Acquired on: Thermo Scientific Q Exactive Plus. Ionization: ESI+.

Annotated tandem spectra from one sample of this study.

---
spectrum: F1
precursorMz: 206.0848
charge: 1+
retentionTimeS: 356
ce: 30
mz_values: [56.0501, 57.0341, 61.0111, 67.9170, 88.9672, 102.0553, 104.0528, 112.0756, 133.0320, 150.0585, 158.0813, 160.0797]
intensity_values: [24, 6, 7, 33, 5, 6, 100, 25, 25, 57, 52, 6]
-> [M+H]+ of C8H15NO3S; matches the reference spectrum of CCC(=O)NC(CCSC)C(=O)O.

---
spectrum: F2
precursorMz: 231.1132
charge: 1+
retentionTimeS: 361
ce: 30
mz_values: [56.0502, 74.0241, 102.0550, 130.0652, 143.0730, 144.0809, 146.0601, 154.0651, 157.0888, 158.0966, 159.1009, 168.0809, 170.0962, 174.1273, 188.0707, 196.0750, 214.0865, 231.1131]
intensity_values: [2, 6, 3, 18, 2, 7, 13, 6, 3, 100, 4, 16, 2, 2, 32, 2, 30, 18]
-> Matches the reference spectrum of Tetrahydroharman-3-carboxylic acid. Formula C13H14N2O2, ion [M+H]+, structure CC1NC(C(=O)O)Cc2c1[nH]c1ccccc21. (Harmala alkaloids)

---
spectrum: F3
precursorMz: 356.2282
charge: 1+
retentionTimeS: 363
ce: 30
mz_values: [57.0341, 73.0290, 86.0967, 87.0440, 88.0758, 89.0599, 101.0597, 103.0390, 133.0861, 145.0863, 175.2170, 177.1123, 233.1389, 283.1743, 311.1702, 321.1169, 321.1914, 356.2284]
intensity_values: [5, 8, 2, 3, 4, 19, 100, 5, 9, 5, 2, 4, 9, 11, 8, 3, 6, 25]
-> Main product ions: 101.0597 C5H9O2+, 89.0599 C4H9O2+. Ion C15H34NO8+, likely [M+NH4]+ of C15H30O8; structure open. Confidence 0.97.
Structure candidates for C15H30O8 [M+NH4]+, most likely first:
  CCOC(=O)CCOCCOCCOCCOCCOCCO, p=0.09
  CCC(=O)OCCOCCOCCOCCOCCOCCO (in silico), p=0.09
  O=CCCOCCOCCOCCOCCOCCOCCO (in silico), p=0.04
  something else, p=0.78

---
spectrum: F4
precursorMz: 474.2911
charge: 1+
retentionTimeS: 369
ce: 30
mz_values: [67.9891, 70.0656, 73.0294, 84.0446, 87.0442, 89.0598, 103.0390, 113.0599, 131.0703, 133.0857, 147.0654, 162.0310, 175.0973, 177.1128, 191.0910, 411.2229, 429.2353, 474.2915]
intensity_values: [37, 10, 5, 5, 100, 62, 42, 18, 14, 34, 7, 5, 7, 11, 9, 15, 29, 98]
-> Ion C20H44NO11+, likely [M+NH4]+ of C20H40O11; structure open. Confidence 0.92.
Structure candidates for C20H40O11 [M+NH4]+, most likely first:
  CCOC(=O)COCCOCCOCCOCCOCCOCCOCCOCCO (in silico), p=0.11
  COC(=O)CCOCCOCCOCCOCCOCCOCCOCCOCCO, p=0.04
  something else, p=0.85

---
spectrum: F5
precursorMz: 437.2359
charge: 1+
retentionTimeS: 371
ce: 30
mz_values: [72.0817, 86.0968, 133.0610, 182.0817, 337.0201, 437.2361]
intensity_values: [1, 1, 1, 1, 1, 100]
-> Unassigned.

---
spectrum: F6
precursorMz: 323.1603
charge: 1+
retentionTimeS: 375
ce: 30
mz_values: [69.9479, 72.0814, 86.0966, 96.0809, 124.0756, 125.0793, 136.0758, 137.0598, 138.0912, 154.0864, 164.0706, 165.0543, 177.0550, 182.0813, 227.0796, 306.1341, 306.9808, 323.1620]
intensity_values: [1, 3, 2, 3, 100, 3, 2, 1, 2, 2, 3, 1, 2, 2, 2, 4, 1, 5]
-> Fragment formulas: 306.1341 C16H20NO5+, 124.0756 C7H10NO+. The ion is C16H23N2O5+. Confidence 0.98.

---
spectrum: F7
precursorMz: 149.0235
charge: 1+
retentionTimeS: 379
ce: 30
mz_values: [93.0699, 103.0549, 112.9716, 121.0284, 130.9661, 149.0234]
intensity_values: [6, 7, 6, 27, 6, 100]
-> The ion is C8H5O3+. Confidence 0.91.

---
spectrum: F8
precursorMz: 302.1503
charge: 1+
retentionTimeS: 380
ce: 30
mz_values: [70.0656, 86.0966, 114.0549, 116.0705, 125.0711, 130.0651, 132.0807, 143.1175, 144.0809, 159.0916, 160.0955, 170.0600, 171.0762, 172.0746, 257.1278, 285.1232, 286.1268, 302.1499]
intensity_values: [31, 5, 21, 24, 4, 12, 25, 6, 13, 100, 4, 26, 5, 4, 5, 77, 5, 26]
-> Neutral losses: H3N (ammonia) to 285.1232. Diagnostic: 159.0916 tryptophan immonium. Tentative: trp-pro (C16H19N3O3, [M+H]+), NC(Cc1c[nH]c2ccccc12)C(=O)N1CCCC1C(=O)O, or a close isomer.

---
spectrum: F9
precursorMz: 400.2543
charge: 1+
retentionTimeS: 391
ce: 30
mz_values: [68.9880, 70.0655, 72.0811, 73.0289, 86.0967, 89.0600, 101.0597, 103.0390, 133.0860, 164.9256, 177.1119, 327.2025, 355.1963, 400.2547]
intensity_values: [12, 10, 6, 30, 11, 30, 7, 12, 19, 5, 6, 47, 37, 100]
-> Ion formula probably C17H38NO9+. Confidence 0.62.

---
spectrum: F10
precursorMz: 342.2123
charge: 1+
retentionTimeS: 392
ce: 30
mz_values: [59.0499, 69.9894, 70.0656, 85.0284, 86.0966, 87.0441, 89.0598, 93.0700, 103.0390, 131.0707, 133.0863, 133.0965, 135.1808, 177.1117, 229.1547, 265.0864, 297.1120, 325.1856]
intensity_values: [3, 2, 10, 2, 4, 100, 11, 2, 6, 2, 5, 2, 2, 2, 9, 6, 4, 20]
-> Ion C14H32NO8+, likely [M+NH4]+ of C14H28O8; structure open. Confidence 0.95.
Structure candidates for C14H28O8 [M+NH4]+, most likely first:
  COCCOCCOCCOCCOCCOCC(=O)OC, p=0.19
  formylmethyl hexaethylene glycol, O=CCOCCOCCOCCOCCOCCOCCO, p=0.04
  COC(=O)CCOCCOCCOCCOCCOCCO, p=0.04
  something else, p=0.73

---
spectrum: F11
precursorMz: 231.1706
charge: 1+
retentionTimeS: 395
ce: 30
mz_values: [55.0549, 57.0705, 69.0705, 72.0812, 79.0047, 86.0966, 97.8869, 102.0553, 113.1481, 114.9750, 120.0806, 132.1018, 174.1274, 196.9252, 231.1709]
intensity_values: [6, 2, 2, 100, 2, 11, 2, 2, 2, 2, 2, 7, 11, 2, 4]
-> Ion C11H23N2O3+, likely [M+H]+ of C11H22N2O3; structure open. Class: Carboxylic acids and derivatives. Confidence 0.98.
Structure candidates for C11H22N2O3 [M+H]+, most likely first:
  Valylleucine, CC(C)CC(NC(=O)C(N)C(C)C)C(=O)O, p=0.08
  ValylIsoleucine, CCC(C)C(NC(=O)C(N)C(C)C)C(=O)O, p=0.05
  something else, p=0.87

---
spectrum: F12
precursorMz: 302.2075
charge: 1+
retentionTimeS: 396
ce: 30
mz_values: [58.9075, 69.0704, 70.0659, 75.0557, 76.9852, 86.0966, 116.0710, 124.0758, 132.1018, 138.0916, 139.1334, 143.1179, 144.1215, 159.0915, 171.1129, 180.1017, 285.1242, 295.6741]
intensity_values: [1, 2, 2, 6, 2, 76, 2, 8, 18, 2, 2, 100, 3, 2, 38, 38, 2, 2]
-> Ion C14H28N3O4+, likely [M+H]+ of C14H27N3O4; structure open. Confidence 0.97.
Structure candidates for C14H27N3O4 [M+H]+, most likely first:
  Gly-Ile-Ile, CCC(C)C(NC(=O)C(NC(=O)CN)C(C)CC)C(=O)O, p=0.17
  Gly-Leu-Ile, CCC(C)C(NC(=O)C(CC(C)C)NC(=O)CN)C(=O)O, p=0.05
  Gly-Ile-Leu, CCC(C)C(NC(=O)CN)C(=O)NC(CC(C)C)C(=O)O, p=0.04
  something else, p=0.74
